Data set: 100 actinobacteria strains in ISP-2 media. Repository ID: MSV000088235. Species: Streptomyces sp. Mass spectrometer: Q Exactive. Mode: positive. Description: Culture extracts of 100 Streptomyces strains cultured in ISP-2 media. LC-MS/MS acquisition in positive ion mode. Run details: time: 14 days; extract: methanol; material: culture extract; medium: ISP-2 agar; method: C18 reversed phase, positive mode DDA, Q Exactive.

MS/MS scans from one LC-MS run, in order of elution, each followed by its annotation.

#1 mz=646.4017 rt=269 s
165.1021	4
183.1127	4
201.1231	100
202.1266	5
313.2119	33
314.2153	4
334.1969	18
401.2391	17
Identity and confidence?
Likely formula C30H55N5O10 ([M+H]+, ion C30H56N5O10+). Likely class: Fatty Acyls. Estimated probability 0.98.
Peak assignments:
  m/z 165.1021 C9H13N2O+
  m/z 313.2119 C16H29N2O4+
  m/z 334.1969 C14H28N3O6+

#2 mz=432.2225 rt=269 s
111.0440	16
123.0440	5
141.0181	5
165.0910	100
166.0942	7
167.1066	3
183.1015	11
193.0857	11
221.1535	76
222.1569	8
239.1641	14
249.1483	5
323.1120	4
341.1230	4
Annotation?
Likely formula C20H30O9 ([M+NH4]+, ion C20H34NO9+). Estimated probability 0.99.
Peak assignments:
  m/z 111.0440 C6H7O2+
  m/z 123.0440 C7H7O2+
  m/z 141.0181 C6H5O4+
  m/z 165.0910 C10H13O2+
  m/z 183.1015 C10H15O3+
  m/z 193.0857 C11H13O3+
  m/z 221.1535 C14H21O2+
  m/z 239.1641 C14H23O3+ loss of C6H11NO6
  m/z 249.1483 C15H21O3+ loss of C5H13NO6

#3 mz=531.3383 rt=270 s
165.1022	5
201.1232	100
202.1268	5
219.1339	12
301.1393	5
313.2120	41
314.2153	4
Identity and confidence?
Likely formula C25H46N4O8 ([M+H]+, ion C25H47N4O8+). Likely class: Fatty Acyls. Estimated probability 0.98.
Peak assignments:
  m/z 165.1022 C9H13N2O+
  m/z 219.1339 C9H19N2O4+
  m/z 301.1393 C13H21N2O6+
  m/z 313.2120 C16H29N2O4+

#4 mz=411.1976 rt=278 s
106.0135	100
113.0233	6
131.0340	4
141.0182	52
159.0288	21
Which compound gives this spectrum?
Unassigned.

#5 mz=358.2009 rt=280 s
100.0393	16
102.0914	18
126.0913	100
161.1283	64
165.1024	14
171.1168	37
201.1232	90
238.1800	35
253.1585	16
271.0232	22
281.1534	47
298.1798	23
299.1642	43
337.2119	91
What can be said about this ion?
Composition C21H28NO4+; not identified further. Estimated probability 1.00.
Peak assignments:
  m/z 100.0393 C4H6NO2+
  m/z 102.0914 C5H12NO+
  m/z 126.0913 C7H12NO+
  m/z 171.1168 C13H15+ loss of C8H13NO4
  m/z 238.1800 C14H24NO2+ loss of C7H4O2
  m/z 253.1585 C18H21O+ loss of C3H7NO3
  m/z 281.1534 C19H21O2+ loss of C2H7NO2
  m/z 298.1798 C19H24NO2+ loss of C2H4O2
  m/z 299.1642 C19H23O3+ loss of C2H5NO

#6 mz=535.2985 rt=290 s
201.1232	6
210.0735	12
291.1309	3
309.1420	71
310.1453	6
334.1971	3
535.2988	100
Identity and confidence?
No annotation.

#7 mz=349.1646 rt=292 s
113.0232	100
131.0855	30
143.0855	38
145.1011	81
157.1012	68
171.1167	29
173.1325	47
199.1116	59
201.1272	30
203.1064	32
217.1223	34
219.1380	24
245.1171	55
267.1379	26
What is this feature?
Likely formula C19H24O6 ([M+H]+, ion C19H25O6+). Estimated probability 0.85.
Peak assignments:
  m/z 113.0232 C5H5O3+
  m/z 131.0855 C10H11+
  m/z 143.0855 C11H11+
  m/z 145.1011 C11H13+
  m/z 157.1012 C12H13+ loss of C7H12O6
  m/z 171.1167 C13H15+ loss of C6H10O6
  m/z 173.1325 C13H17+ loss of C6H8O6
  m/z 199.1116 C14H15O+ loss of C5H10O5
  m/z 203.1064 C13H15O2+ loss of C6H10O4
  m/z 217.1223 C14H17O2+ loss of C5H8O4
  m/z 219.1380 C14H19O2+ loss of C5H6O4
  m/z 245.1171 C15H17O3+ loss of C4H8O3
  m/z 267.1379 C18H19O2+ loss of CH6O4

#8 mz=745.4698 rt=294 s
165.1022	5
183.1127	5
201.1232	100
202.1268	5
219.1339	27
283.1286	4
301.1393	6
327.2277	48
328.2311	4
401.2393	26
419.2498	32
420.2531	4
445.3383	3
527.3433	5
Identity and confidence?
Not annotated.

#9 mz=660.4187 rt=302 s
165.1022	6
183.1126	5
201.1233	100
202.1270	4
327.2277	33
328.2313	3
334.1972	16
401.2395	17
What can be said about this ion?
Likely formula C31H57N5O10 ([M+H]+, ion C31H58N5O10+). Likely class: Fatty Acyls. Estimated probability 0.99.
Peak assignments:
  m/z 165.1022 C9H13N2O+
  m/z 183.1126 C9H15N2O2+
  m/z 327.2277 C17H31N2O4+
  m/z 334.1972 C14H28N3O6+
Candidates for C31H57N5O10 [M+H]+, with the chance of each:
  0.09 CC(C)CCCCC(=O)N(O)CCCCCNC(=O)CCC(=O)N(O)CCCCCNC(=O)CCC(=O)N(O)CCCCC(=O)O (in silico)
  0.03 CCCCCCCC(=O)N(O)CCCCCNC(=O)CCC(=O)N(O)CCCCCNC(=O)CCC(=O)N(O)CCCCC(=O)O (in silico)
  0.88 something else

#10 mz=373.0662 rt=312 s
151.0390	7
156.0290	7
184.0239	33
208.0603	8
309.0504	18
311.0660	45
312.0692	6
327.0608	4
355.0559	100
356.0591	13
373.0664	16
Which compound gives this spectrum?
Best ion formula, uncertain: C17H13N2O8+. Estimated probability 0.63.
Peak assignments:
  m/z 151.0390 C8H7O3+
  m/z 156.0290 C6H6NO4+
  m/z 184.0239 C7H6NO5+ loss of C10H7NO3
  m/z 309.0504 C16H9N2O5+ loss of CH2O2 + H2O
  m/z 311.0660 C16H11N2O5+ loss of CH2O3
  m/z 327.0608 C16H11N2O6+ loss of CH2O2
  m/z 355.0559 C17H11N2O7+ loss of H2O
  m/z 373.0664 precursor

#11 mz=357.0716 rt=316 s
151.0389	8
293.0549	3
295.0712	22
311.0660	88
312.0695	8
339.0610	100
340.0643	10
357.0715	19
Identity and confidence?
Likely formula C17H12N2O7 ([M+H]+, ion C17H13N2O7+). Estimated probability 0.84.
Peak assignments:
  m/z 151.0389 C8H7O3+
  m/z 295.0712 C16H11N2O4+ loss of CH2O3
  m/z 311.0660 C16H11N2O5+ loss of CH2O2
  m/z 339.0610 C17H11N2O6+ loss of H2O
  m/z 357.0715 precursor

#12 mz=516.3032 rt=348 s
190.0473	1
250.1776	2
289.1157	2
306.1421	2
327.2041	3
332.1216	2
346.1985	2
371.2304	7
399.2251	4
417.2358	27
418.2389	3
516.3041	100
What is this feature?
Likely formula C26H43N3O6 ([M+Na]+, ion C26H43N3NaO6+). Likely class: Peptidomimetics. Estimated probability 0.99.
Peak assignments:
  m/z 190.0473 C8H9NNaO3+
  m/z 250.1776 C13H25NNaO2+
  m/z 289.1157 C13H18N2NaO4+
  m/z 306.1421 C13H21N3NaO4+
  m/z 327.2041 C18H28N2NaO2+ loss of C8H15NO4
  m/z 332.1216 C14H19N3NaO5+ loss of C12H24O
  m/z 371.2304 C20H32N2NaO3+ loss of C6H11NO3
  m/z 399.2251 C21H32N2NaO4+ loss of C5H11NO2
  m/z 417.2358 C21H34N2NaO5+ loss of C5H9NO
  m/z 516.3041 precursor
Candidates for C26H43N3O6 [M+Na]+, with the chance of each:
  0.12 Vinylamycin, C=C1C=CC(=O)NC(C)C(=O)NC(C(C)C)C(=O)OC(C(C)CCCCCC)C(CCO)C(=O)N1
  0.88 something else

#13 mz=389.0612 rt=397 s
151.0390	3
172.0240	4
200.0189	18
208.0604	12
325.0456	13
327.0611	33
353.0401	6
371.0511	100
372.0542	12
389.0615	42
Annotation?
Likely formula C17H12N2O9 ([M+H]+, ion C17H13N2O9+). Likely class: Coumarins and derivatives. Estimated probability 0.98.
Peak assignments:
  m/z 172.0240 C6H6NO5+
  m/z 200.0189 C7H6NO6+ loss of C10H7NO3
  m/z 325.0456 C16H9N2O6+ loss of CH2O2 + H2O
  m/z 327.0611 C16H11N2O6+ loss of CH2O3
  m/z 353.0401 C17H9N2O7+ loss of 2 H2O
  m/z 371.0511 C17H11N2O8+ loss of H2O
  m/z 389.0615 precursor

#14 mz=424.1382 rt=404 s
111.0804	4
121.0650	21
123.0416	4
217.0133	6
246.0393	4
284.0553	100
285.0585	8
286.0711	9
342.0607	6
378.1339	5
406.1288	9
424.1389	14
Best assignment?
Best ion formula, uncertain: C23H22NO7+. Estimated probability 0.64.
Peak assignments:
  m/z 121.0650 C8H9O+
  m/z 246.0393 C12H8NO5+ loss of C11H14O2
  m/z 284.0553 C15H10NO5+ loss of C8H12O2
  m/z 286.0711 C15H12NO5+ loss of C8H10O2
  m/z 342.0607 C17H12NO7+ loss of C6H10
  m/z 378.1339 C22H20NO5+ loss of CH2O2
  m/z 406.1288 C23H20NO6+ loss of H2O
  m/z 424.1389 precursor
